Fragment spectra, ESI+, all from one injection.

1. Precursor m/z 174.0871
55.9350:4 59.0611:4[C2H7N2+] 60.0564:12 70.0658:100[C4H8N+] 71.0498:25[C4H7O+] 72.9377:5 86.0606:4 87.0446:3 87.0558:7[C3H7N2O+] 88.0762:6[C4H10NO+] 90.9483:4 112.0872:7[C5H10N3+] 113.9641:11 114.0553:68[C5H8NO2+] 115.0392:4[C5H7O3+] 115.0504:3 128.0194:4 128.0708:7 130.0976:5[C5H12N3O+] 130.9665:5 131.9506:5 131.9744:8 132.9585:10 144.9583:6 148.9769:3 149.9854:3 157.0607:3 174.0874:75[C6H12N3O3+ (precursor)]
Annotation?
Ion C6H12N3O3+, likely [M+H]+ of C6H11N3O3; structure open. tR 137 s.
Structure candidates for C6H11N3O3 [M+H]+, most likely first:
2-oxoarginine, N=C(N)NCCCC(=O)C(=O)O 0.11
none of these 0.89

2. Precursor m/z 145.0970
55.0184:3[C3H3O+] 59.0610:13[C2H7N2+] 60.0449:3[C2H6NO+] 69.0340:9[C4H5O+] 71.0610:11[C3H7N2+] 72.0449:8[C3H6NO+] 78.9974:3 85.0289:13[C4H5O2+] 86.0605:60[C4H8NO+] 86.0968:4[C5H12N+] 87.0446:31[C4H7O2+] 97.0078:4 97.0287:5 99.0444:6[C5H7O2+] 104.0710:8[C4H10NO2+] 104.1073:5 112.9235:4 121.9663:6 122.0195:37 127.0866:15[C6H11N2O+] 131.0018:5 133.0437:8 142.0491:4 145.0971:100[C6H13N2O2+ (precursor)]
What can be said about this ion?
Ion C6H13N2O2+, likely [M+H]+ of C6H12N2O2; structure open. Likely class: Carboxylic acids and derivatives. tR 127 s.
Structure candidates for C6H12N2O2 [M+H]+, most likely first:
CC(N)=NCCCC(=O)O (in silico) 0.12
none of these 0.88

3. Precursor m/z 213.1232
61.0404:7 64.9151:4 68.0038:3 70.0658:100[C4H8N+] 81.0703:5[C6H9+] 88.0763:5[C4H10NO+] 116.0709:28[C5H10NO2+] 120.8378:4 121.1016:6[C9H13+] 125.0709:4[C6H9N2O+] 147.9868:4 171.0766:8[C7H11N2O3+] 196.0604:27 213.1233:71[C10H17N2O3+ (precursor)]
Annotation?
Ion C10H17N2O3+, likely [M+H]+ of C10H16N2O3; structure open. Likely class: Carboxylic acids and derivatives. tR 140 s.
Structure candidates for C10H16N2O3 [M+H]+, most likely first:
Pro-Pro, O=C(O)C1CCCN1C(=O)C1CCCN1 0.35
none of these 0.65

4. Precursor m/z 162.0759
56.0502:33[C3H6N+] 57.0342:2 74.0607:18[C3H8NO+] 84.0449:5[C4H6NO+] 84.9603:50 98.0605:6[C5H8NO+] 100.0761:2 102.0554:100[C4H8NO2+] 102.9708:4 114.9565:3 115.9643:2 116.0709:5[C5H10NO2+] 116.9721:5 117.9799:7 120.0658:27[C4H10NO3+] 125.9866:3 134.0357:2 143.9967:7 144.0656:12[C6H10NO3+] 162.0760:5[C6H12NO4+ (precursor)]
Best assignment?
Ion C6H12NO4+, likely [M+H]+ of C6H11NO4; structure open. Likely class: Carboxylic acids and derivatives. tR 136 s.
Structure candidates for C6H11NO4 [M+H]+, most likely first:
N-acetyl-threonine, CC(=O)NC(C(=O)O)C(C)O 0.15
O-acetyl-threonine, CC(=O)OC(C)C(N)C(=O)O 0.05
none of these 0.80

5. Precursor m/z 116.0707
56.9654:8 70.0657:100[C4H8N+] 73.9920:4 74.0606:6[C3H8NO+] 74.9381:7 75.0103:6 75.0266:7 75.0443:5[C3H7O2+] 84.0157:7 84.0813:5 93.0371:14 93.0546:7 116.0708:36[C5H10NO2+ (precursor)]
Identity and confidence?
Composition C5H10NO2+; not identified further. Likely class: Carboxylic acids and derivatives. May be an in-source fragment. tR 125 s.

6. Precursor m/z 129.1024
59.0610:4[C2H7N2+] 70.0658:100[C4H8N+] 71.0498:6[C4H7O+] 83.0608:4 97.0400:4 111.0920:22[C6H11N2+] 129.1024:17[C6H13N2O+ (precursor)]
What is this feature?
Ion C6H13N2O+, likely [M+H]+ of C6H12N2O; structure open. tR 124 s.

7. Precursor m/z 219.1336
56.0502:3[C3H6N+] 69.0706:2[C5H9+] 72.0814:6[C4H10N+] 74.0607:26[C3H8NO+] 86.0970:100[C5H12N+] 102.0918:5[C5H12NO+] 118.0864:11[C5H12NO2+] 173.1285:6[C8H17N2O2+] 201.1233:3 202.1081:3 219.1342:12[C9H19N2O4+ (precursor)]
Best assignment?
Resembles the [M+H]+ spectrum of gamma-Glutamyl-2-aminobutyric acid (CCC(NC(=O)CCC(N)C(=O)O)C(=O)O, m/z 233.1132); the precursor differs by +H2 -O. Ion C9H19N2O4+, neutral C9H18N2O4. Most simply a carbonyl reduced to CH2, position undetermined. Treat the relationship as a lead only. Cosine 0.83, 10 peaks. tR 132 s.

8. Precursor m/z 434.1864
57.0341:12[C3H5O+] 61.0290:11[C2H5O2+] 64.9846:6 73.0290:13[C3H5O2+] 74.0607:6 75.0446:20[C3H7O2+] 85.0291:32[C4H5O2+] 91.0395:37[C3H7O3+] 93.0551:65[C3H9O3+] 97.0288:17[C5H5O2+] 127.0391:20[C6H7O3+] 145.0497:60[C6H9O4+] 163.0601:100[C6H11O5+] 255.1070:29 266.9808:7 348.9210:6
What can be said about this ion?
Ion C15H32NO13+, likely [M+NH4]+ of C15H28O13; structure open. Likely class: Glycerolipids. tR 125 s.
Structure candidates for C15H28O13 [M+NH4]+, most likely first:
OCC(O)COC1OC(COC2OC(CO)C(O)C(O)C2O)C(O)C(O)C1O 0.09
OCC1OC(OCC(O)COC2OC(CO)C(O)C(O)C2O)C(O)C(O)C1O 0.05
2-(D-glucopyranosyloxy)-3-hydroxypropyl D-galactopyranoside, OCC(COC1OC(CO)C(O)C(O)C1O)OC1OC(CO)C(O)C(O)C1O 0.04
none of these 0.82

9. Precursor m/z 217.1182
56.0500:3 60.0450:4 60.0561:4 70.0657:30[C4H8N+] 71.0496:3 72.0813:2 74.0607:23[C3H8NO+] 112.0761:7[C6H10NO+] 112.0872:8 113.0712:14[C5H9N2O+] 114.0551:3 114.0916:7[C6H12NO+] 114.1029:2 115.0868:25[C5H11N2O+] 116.0708:100[C5H10NO2+] 130.0974:3 139.0864:3 157.0972:35[C7H13N2O2+] 158.0812:90[C7H12NO3+] 158.0920:18 175.1189:31 182.0922:3 199.1073:5 199.1187:6 200.1029:45
Annotation?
Ion C9H17N2O4+, likely [M+H]+ of C9H16N2O4; structure open. Likely class: Carboxylic acids and derivatives. tR 129 s.
Structure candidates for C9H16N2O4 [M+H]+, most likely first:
2,5-Bis(acetylamino)pentanoic acid, CC(=O)NCCCC(NC(C)=O)C(=O)O 0.07
5-amino-2-(diacetylamino)pentanoic acid, CC(=O)N(C(C)=O)C(CCCN)C(=O)O 0.04
none of these 0.89

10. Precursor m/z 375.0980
64.0971:3 79.9214:2 80.0047:2 83.0221:96 90.0791:3 104.1073:5 112.0364:3 130.0463:3 139.0114:43[C3H4N2NaO3+] 143.0413:39 155.0416:5 161.0520:92 172.0680:27 173.0518:4 179.0623:28 184.0684:4 190.0783:11 198.0472:4 199.0437:100 203.0738:16 215.0736:40 216.0582:4 227.0738:10 228.0575:3 233.0844:19 271.0637:6 315.0532:4 340.8556:2
Identity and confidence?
Composition C8H16N8NaO8+; not identified further. Another ion of the same compound would help confirm this. tR 142 s.

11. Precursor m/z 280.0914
86.0969:11[C5H12N+] 104.1073:46[C5H14NO+] 143.0817:2 221.0185:100[C5H11NaO6P+] 280.0919:52[C8H20NNaO6P+ (precursor)]
Identity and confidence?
Glycero-3-phosphocholine, C[N+](C)(C)CCOP(=O)([O-])OCC(O)CO or a close isomer (C8H20NO6P, [M+Na]+). Likely class: Glycerophospholipids. tR 129 s.
Structure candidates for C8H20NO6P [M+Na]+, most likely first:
Glycero-3-phosphocholine, C[N+](C)(C)CCOP(=O)([O-])OCC(O)CO 0.49
none of these 0.51

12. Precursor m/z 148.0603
56.0501:3[C3H6N+] 60.0450:4 84.0450:100[C4H6NO+] 85.0288:2[C4H5O2+] 88.0399:11 94.0268:4 102.0554:38[C4H8NO2+] 106.0503:8 113.9637:2 130.0501:34[C5H8NO3+] 131.0533:2 133.0345:5 148.0604:8[C5H10NO4+ (precursor)]
Identity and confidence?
glutamic acid, C5H9NO4, [M+H]+, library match (level 2). SMILES NC(CCC(=O)O)C(=O)O Isomers are not excluded. Compound class: Carboxylic acids and derivatives. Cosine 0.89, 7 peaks. tR 133 s.

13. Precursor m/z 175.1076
55.0549:3 59.0611:7[C2H7N2+] 60.0563:15 70.0657:16[C4H8N+] 72.0814:100[C4H10N+] 85.0290:3 97.0290:5[C5H5O2+] 112.0873:2 116.0709:18[C5H10NO2+] 118.0865:4[C5H12NO2+] 126.9557:5 129.1024:6[C6H13N2O+] 130.0977:7 132.9583:2 133.0345:2 133.9505:2 155.0295:3 156.9744:3 158.0923:7 164.9844:7 175.1077:6[C7H15N2O3+ (precursor)]
What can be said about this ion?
Ion C7H15N2O3+, likely [M+H]+ of C7H14N2O3; structure open. Likely class: Carboxylic acids and derivatives. tR 127 s.
Structure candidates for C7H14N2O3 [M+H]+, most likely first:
Gly-Val, CC(C)C(NC(=O)CN)C(=O)O 0.48
none of these 0.52

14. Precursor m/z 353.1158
61.0403:100 74.0244:7[C2H4NO2+] 91.0507:2 117.0298:20[C3H5N2O3+] 134.0562:48[C3H8N3O3+] 177.0619:57[C4H9N4O4+] 219.2052:2
What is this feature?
Composition C8H17N8O8+; not identified further. Likely class: Carboxylic acids and derivatives. tR 142 s.

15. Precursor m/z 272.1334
57.0343:29[C3H5O+] 61.0291:29[C2H5O2+] 63.0321:5 70.0657:25 73.0290:14[C3H5O2+] 75.0447:41[C3H7O2+] 84.0813:11 85.0290:58[C4H5O2+] 86.0968:16 91.0395:68[C3H7O3+] 93.0552:100[C3H9O3+] 97.0288:23[C5H5O2+] 110.0718:9 115.0394:7[C5H7O3+] 127.0391:25[C6H7O3+] 139.0309:5 145.0495:74[C6H9O4+] 163.0601:80[C6H11O5+] 175.1191:37 184.0740:5 212.1023:6 255.1071:17 255.2470:6
What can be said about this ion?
Composition C9H22NO8+; not identified further. Likely class: Glycerolipids. tR 128 s.

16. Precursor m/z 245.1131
70.0657:16[C4H8N+] 72.0813:4 84.0449:22[C4H6NO+] 84.0813:2[C5H10N+] 85.0289:2 86.0968:4 102.0552:4[C4H8NO2+] 116.0708:70[C5H10NO2+] 128.0707:5[C6H10NO2+] 163.0502:8 164.9842:2 181.0973:12[C9H13N2O2+] 187.1074:3 206.9947:4 209.0556:3 209.0920:11[C10H13N2O3+] 227.0661:5 227.1025:100[C10H15N2O4+] 227.1225:4 228.1052:4 236.0387:2 245.1133:3[C10H17N2O5+ (precursor)]
Which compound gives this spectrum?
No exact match. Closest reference: gamma-Glutamylhydroxyproline, NC(CCC(=O)N1CC(O)CC1C(=O)O)C(=O)O ([M+H]+ 261.1081), shifted by -15.9949 (-O). Likely C10H16N2O5, observed as [M+H]+. The link is tentative. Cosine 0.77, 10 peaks. tR 132 s.

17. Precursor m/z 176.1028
52.0321:3 59.0610:3 70.0657:28[C4H8N+] 78.9977:6 84.0815:4[C5H10N+] 84.9603:2 85.0288:3 97.0080:6 106.9922:38 109.0230:4 111.0204:6 113.0712:48[C5H9N2O+] 114.0551:10[C5H8NO2+] 115.0867:14[C5H11N2O+] 116.0707:7[C5H10NO2+] 118.0286:3 118.0864:25[C5H12NO2+] 119.0495:3 125.0027:60 131.0015:4 136.0757:5 147.0308:5 149.0120:6 158.0028:31 159.0764:100[C6H11N2O3+] 164.9844:5 174.1165:3 176.1025:6[C6H14N3O3+ (precursor)]
Which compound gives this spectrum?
Ion C6H14N3O3+, likely [M+H]+ of C6H13N3O3; structure open. Likely class: Carboxylic acids and derivatives. tR 125 s.
Structure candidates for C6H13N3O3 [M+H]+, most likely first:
Citrulline, NC(=O)NCCCC(N)C(=O)O 0.13
none of these 0.87

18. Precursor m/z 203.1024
60.0451:15[C2H6NO+] 69.0704:3 70.0658:11[C4H8N+] 83.0609:3 84.0451:21[C4H6NO+] 86.0970:100[C5H12N+] 89.9403:3 97.0289:2 101.0714:3 116.0709:55[C5H10NO2+] 130.0498:3 133.9747:3 143.0815:3 145.0460:3 157.0973:4 161.9691:2 164.9849:3 171.0763:3 184.0733:4 184.9693:4 185.0921:6[C8H13N2O3+] 186.0764:7[C8H12NO4+] 203.1024:25[C8H15N2O4+ (precursor)]
Identity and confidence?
Ion C8H15N2O4+, likely [M+H]+ of C8H14N2O4; structure open. Likely class: Carboxylic acids and derivatives. tR 135 s.
Structure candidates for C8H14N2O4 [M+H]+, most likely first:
Ser-Pro, NC(CO)C(=O)N1CCCC1C(=O)O 0.29
NC(CC(=O)O)C(=O)N1CCCC1O 0.03
none of these 0.68

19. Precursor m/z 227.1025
70.0657:20[C4H8N+ pyrrolinium (proline/pyrrolidine immonium)] 84.0449:42[C4H6NO+ from *C1CCC(=O)N1] 113.9639:7 116.0708:100[C5H10NO2+] 181.0972:18[C9H13N2O2+] 185.9278:2 208.9437:4 209.0919:12[C10H13N2O3+] 227.1025:51[C10H15N2O4+ (precursor)]
Which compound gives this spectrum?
PyroGlu-Pro, C10H14N2O4, [M+H]+, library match (level 2). SMILES O=C1CCC(C(=O)N2CCCC2C(=O)O)N1. Compound class: Organic acids and derivatives > Carboxylic acids and derivatives. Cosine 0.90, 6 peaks. May be an in-source fragment of scan 16. tR 132 s.

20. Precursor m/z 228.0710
61.0402:9 69.0341:15[C4H5O+] 73.0290:40[C3H5O2+] 85.0291:8[C4H5O2+] 87.0445:29[C4H7O2+] 97.0288:19[C5H5O2+] 101.0237:100[C4H5O3+] 101.0600:6[C5H9O2+] 101.9641:10 111.0079:11[C5H3O3+] 111.0443:6 116.0707:15 117.0743:10 119.0340:19[C4H7O4+] 128.0195:8 129.0184:73[C5H5O4+] 129.0547:41 146.0298:17 147.0287:48[C5H7O5+] 147.0650:29 161.9961:7 165.0395:33[C5H9O6+] 186.9504:5 187.0560:6 193.0342:32[C6H9O7+] 193.0709:21 205.0016:6 218.9804:12
What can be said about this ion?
Ion C6H14NO8+, likely [M+NH4]+ of C6H10O8; structure open. tR 144 s.
Structure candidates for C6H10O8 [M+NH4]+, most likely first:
5-formyloxy-2,3,4,5-tetrahydroxypentanoic acid, O=COC(O)C(O)C(O)C(O)C(=O)O 0.08
Mucic acid, O=C(O)C(O)C(O)C(O)C(O)C(=O)O 0.05
none of these 0.87

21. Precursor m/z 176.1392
70.0658:5[C4H8N+] 72.0814:4 73.0847:2 106.9923:11 111.0208:2 113.0712:5[C5H9N2O+] 118.0865:100[C5H12NO2+] 125.0029:10 136.0757:2 158.0029:7 159.0764:13
Identity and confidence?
Composition C7H18N3O2+; not identified further. Another ion of the same compound would help confirm this. tR 128 s.

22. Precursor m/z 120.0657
56.0502:43[C3H6N+] 72.9378:4 74.0607:100[C3H8NO+] 82.9964:4 90.9486:4 92.0017:3 96.9957:10 97.0521:3 102.0554:25[C4H8NO2+] 108.8987:3 116.9636:15 120.0658:8[C4H10NO3+ (precursor)]
Identity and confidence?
Ion C4H10NO3+, likely [M+H]+ of C4H9NO3; structure open. Likely class: Carboxylic acids and derivatives. tR 126 s.

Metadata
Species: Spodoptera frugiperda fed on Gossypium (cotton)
Instrument: Q Exactive
Preparation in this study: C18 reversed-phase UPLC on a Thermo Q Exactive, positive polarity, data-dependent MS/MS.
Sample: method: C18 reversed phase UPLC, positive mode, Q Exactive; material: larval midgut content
Data set: Massive Cotton pos gutcontent faeces
Repository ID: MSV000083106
